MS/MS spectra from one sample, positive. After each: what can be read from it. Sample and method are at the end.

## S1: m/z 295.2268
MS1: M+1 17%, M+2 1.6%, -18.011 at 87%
  67.0550; 0.52 (C5H7+)
  79.0549; 0.41 (C6H7+)
  81.0706; 0.55 (C6H9+)
  93.0704; 0.47 (C7H9+)
  95.0861; 0.34 (C7H11+)
  121.1015; 0.55 (C9H13+)
  123.0443; 0.68 (C7H7O2+)
  135.1168; 0.36 (C10H15+)
  277.2160; 1.00 (C18H29O2+ (loss of H2O))
  295.2266; 0.40 (precursor)
Best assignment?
Composition C18H31O3+; not identified further. RT 5.0 min. CE 40.

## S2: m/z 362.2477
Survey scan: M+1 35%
  318.1861; 0.04 (C22H24NO+ (loss of C3H8))
  332.2018; 0.07 (C23H26NO+ (loss of C2H6))
  334.2158; 0.02
  346.2162; 0.29 (C24H28NO+ (loss of CH4))
  347.2201; 0.02
  362.2477; 1.00 (precursor)
Identity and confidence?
Best ion formula, uncertain: C25H32NO+. RT 5.1 min. CE 40.

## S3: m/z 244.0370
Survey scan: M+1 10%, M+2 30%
  118.0654; 0.14 (C8H8N+)
  119.0732; 0.14 (C8H9N+•)
  154.0419; 1.00 (C8H9ClN+ (loss of C2H2O4))
  200.0471; 0.13 (C9H11ClNO2+ (loss of CO2))
Which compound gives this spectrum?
Ion C10H11ClNO4+, likely [M+H]+ of C10H10ClNO4; structure open. Class: Carboxylic acids and derivatives. RT 5.1 min. CE 40.
Candidates for C10H10ClNO4 [M+H]+, with the chance of each: 14% 2-(carboxyamino)-3-(4-chlorophenyl)propanoic acid, O=C(O)NC(Cc1ccc(Cl)cc1)C(=O)O | 5% O=C(O)NC(Cc1ccccc1Cl)C(=O)O (in silico) | 81% other

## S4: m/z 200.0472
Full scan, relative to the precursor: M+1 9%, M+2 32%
  118.0653; 0.13 (C8H8N+ (loss of CH3ClO2))
  119.0731; 0.13 (C8H9N+•)
  154.0419; 1.00 (C8H9ClN+ (loss of CH2O2))
  155.0451; 0.05
  200.0471; 0.05 (precursor)
Identity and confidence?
Level 2: Fenclonine | C9H10ClNO2 | [M+H]+ | NC(Cc1ccc(Cl)cc1)C(=O)O Regioisomers cannot be ruled out by MS2. Belongs to Organic acids and derivatives > Carboxylic acids and derivatives. RT 5.1 min. CE 40.

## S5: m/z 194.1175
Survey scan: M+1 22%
  58.0659; 0.20 (C3H8N+)
  94.0658; 0.19 (C6H8N+)
  107.0495; 0.11 (C7H7O+ (loss of C4H9NO))
  135.0443; 0.74 (C8H7O2+ (loss of C3H9N))
  135.1166; 0.11 (C10H15+ (loss of CHNO2))
  138.0552; 0.32 (C7H8NO2+ (loss of C4H8))
  148.1121; 0.14 (C10H14N+ (loss of CH2O2))
  152.1068; 0.34 (C9H14NO+ (loss of C2H2O))
  180.1019; 0.13 (C10H14NO2+ (loss of CH2))
  194.1180; 1.00 (precursor)
What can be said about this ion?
Composition C11H16NO2+; not identified further. RT 5.0 min. CE 40.

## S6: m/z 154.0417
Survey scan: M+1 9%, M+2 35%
  91.0549; 0.13 (C7H7+ (loss of CH2ClN))
  118.0653; 0.50 (C8H8N+ (loss of HCl))
  119.0731; 0.68 (C8H9N+•)
  120.0766; 0.03
  154.0419; 1.00 (precursor)
What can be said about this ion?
Composition C8H9ClN+; not identified further. Possibly formed in the source. RT 5.1 min. CE 40.

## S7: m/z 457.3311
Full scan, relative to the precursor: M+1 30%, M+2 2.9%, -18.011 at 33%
  81.0705; 0.59 (C6H9+)
  95.0860; 1.00 (C7H11+)
  107.0861; 0.76 (C8H11+)
  119.0857; 0.90 (C9H11+)
  133.1015; 0.58 (C10H13+)
  145.1014; 0.61 (C11H13+)
  147.1170; 0.54 (C11H15+)
  173.1330; 0.54 (C13H17+)
  187.1478; 0.67
  439.3206; 0.66 (C29H43O3+ (loss of H2O))
Best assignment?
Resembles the [M+H-H2O]+ spectrum of Asiatic Acid (CC1CCC2(C(=O)O)CCC3(C)C(=CCC4C5(C)CC(O)C(O)C(C)(CO)C5CCC43C)C2C1C, m/z 471.3469); the precursor differs by -CH2. Ion formula C29H45O4+. RT 5.0 min. CE 40.

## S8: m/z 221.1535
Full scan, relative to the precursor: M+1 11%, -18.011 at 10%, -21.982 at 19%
  81.0705; 0.44 (C6H9+)
  93.0703; 0.37 (C7H9+)
  95.0860; 0.25 (C7H11+)
  105.0703; 0.41 (C8H9+)
  107.0859; 0.59 (C8H11+)
  119.0858; 0.45 (C9H11+)
  133.1013; 0.24 (C10H13+ (loss of C4H8O2))
  161.1322; 1.00 (C12H17+ (loss of C2H4O2))
  203.1437; 0.33 (C14H19O+ (loss of H2O))
  221.1539; 0.75 (precursor)
Identity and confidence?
Composition C14H21O2+; not identified further. RT 5.1 min. CE 40.

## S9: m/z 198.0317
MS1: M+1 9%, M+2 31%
  91.0548; 0.27 (C7H7+)
  117.0576; 0.05
  118.0653; 0.80 (C8H8N+ (loss of CHClO2))
  119.0731; 0.86 (C8H9N+•)
  120.0765; 0.04
  154.0418; 1.00 (C8H9ClN+ (loss of CO2))
  155.0452; 0.05
  162.0103; 0.14 (C9H5ClN+ (loss of 2 H2O))
  180.0210; 0.50 (C9H7ClNO+ (loss of H2O))
  198.0315; 0.04 (precursor)
What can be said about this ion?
Composition C9H9ClNO2+; not identified further. RT 5.1 min. CE 40.

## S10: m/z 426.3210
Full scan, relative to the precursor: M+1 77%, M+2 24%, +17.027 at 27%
  81.0705; 0.13 (C6H9+)
  95.0859; 0.13 (C7H11+)
  105.0705; 0.12 (C8H9+)
  107.0857; 0.13 (C8H11+)
  119.0856; 0.13 (C9H11+)
  133.1013; 0.11 (C10H13+)
  145.1012; 0.13 (C11H13+)
  159.1168; 0.10 (C12H15+)
  355.2628; 1.00 (C24H35O2+ (loss of H9NO3))
  373.2740; 0.51 (C24H37O3+ (loss of 2 H2O + NH3))
What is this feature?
[M+NH4]+, C24H40O5, CC(CCC(=O)O)C1CCC2C3C(O)CC4CC(O)CCC4(C)C3CC(O)C12C, cholic acid [level 2] A positional isomer or stereoisomer could give the same spectrum. RT 5.0 min. CE 40.

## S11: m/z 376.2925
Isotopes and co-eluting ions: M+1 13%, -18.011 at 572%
  81.0705; 0.35 (C6H9+)
  93.0703; 0.28 (C7H9+)
  95.0860; 0.31 (C7H11+)
  107.0860; 0.28 (C8H11+)
  121.1014; 0.26 (C9H13+)
  135.1167; 0.26 (C10H15+)
  161.1327; 0.25 (C12H17+)
  162.1357; 0.24 (C5H16N5O+)
  340.2704; 0.34 (C17H34N5O2+ (loss of 2 H2O))
  358.2821; 1.00 (C17H36N5O3+ (loss of H2O))
Identity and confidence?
Level 4: C17H37N5O4 | [M+H]+. RT 5.1 min. CE 40.

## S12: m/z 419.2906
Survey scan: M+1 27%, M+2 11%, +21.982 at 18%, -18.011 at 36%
  67.0550; 0.42 (C5H7+)
  70.0659; 1.00 (C4H8N+)
  79.0549; 0.21 (C6H7+)
  81.0704; 0.38 (C6H9+)
  93.0703; 0.21 (C7H9+)
  112.0760; 0.42 (C6H10NO+)
  114.0917; 0.28 (C6H12NO+)
  129.1022; 0.21 (C6H13N2O+)
  401.2800; 0.89 (C24H37N2O3+ (loss of H2O))
  419.2899; 0.72 (precursor)
Best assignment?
Composition C24H39N2O4+; not identified further. RT 5.0 min. CE 40.

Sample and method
Sample origin: Mus musculus
Mass spectrometer: ABI Sciex 5600 TripleTOF
This injection: material: Feces; treatment: ovariectomy plus saline injection; sample source: feces; chromatography: Reversed phase; ACQUITY UPLC BEH C18 (100 x 2.1mm,1.7um)
Data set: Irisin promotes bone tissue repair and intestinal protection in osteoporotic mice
